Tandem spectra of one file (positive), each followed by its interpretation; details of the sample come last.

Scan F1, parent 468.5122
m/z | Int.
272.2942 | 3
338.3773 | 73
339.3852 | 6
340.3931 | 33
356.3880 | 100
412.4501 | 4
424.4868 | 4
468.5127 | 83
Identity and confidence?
Ion C31H66NO+, likely [M]+ of C31H66NO; structure open. Retention time: 70.4 min.
Peak assignments: m/z 338.3773 C23H48N+; m/z 340.3931 C23H50N+; m/z 356.3880 C23H50NO+; m/z 424.4868 C29H62N+ (C2H4O lost); m/z 468.5127 C31H66NO+ (precursor)

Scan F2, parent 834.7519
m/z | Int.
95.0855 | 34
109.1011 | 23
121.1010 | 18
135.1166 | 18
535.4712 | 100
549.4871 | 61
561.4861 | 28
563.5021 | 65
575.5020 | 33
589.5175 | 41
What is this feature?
triacylglycerol; TG 49:2; C52H96O6; [M+NH4]+. Retention time: 70.4 min.
Peak assignments: m/z 95.0855 C7H11+; m/z 109.1011 C8H13+; m/z 121.1010 C9H13+; m/z 135.1166 C10H15+; m/z 535.4712 C34H63O4+; m/z 549.4871 C35H65O4+; m/z 561.4861 C36H65O4+; m/z 563.5021 C36H67O4+; m/z 575.5020 C37H67O4+; m/z 589.5175 C38H69O4+

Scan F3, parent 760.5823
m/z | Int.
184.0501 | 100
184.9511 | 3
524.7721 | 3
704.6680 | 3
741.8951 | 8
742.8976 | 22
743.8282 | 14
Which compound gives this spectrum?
Ion formula C42H83NO8P+; adduct and structure open. Class: Glycerophospholipids. Retention time: 70.4 min.

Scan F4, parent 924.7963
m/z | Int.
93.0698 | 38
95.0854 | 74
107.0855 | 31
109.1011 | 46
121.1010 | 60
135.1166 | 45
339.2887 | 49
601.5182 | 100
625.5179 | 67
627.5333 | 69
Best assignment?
Level 3: TG 56:6 | C59H102O6 | [M+NH4]+. Only the total of carbons and double bonds is known. Retention time: 70.7 min.
Peak assignments: m/z 93.0698 C7H9+; m/z 95.0854 C7H11+; m/z 107.0855 C8H11+; m/z 109.1011 C8H13+; m/z 121.1010 C9H13+; m/z 135.1166 C10H15+; m/z 339.2887 C21H39O3+; m/z 601.5182 C39H69O4+; m/z 625.5179 C41H69O4+; m/z 627.5333 C41H71O4+

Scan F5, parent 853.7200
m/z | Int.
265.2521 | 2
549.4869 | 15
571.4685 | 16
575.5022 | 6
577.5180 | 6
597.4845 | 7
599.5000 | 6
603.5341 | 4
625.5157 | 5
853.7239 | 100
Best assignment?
Tentative composition C53H98NaO6+. Retention time: 70.8 min.
Peak assignments: m/z 265.2521 C18H33O+; m/z 597.4845 C37H66NaO4+; m/z 625.5157 C39H70NaO4+; m/z 853.7239 C53H98NaO6+ (precursor)

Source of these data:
Source: Homo sapiens
Instrument: LTQ Orbitrap Velos
Method: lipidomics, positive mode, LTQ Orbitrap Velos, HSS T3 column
Treatment: mock infection
Time: 48 h
Material: primary human airway epithelial cells
Extract: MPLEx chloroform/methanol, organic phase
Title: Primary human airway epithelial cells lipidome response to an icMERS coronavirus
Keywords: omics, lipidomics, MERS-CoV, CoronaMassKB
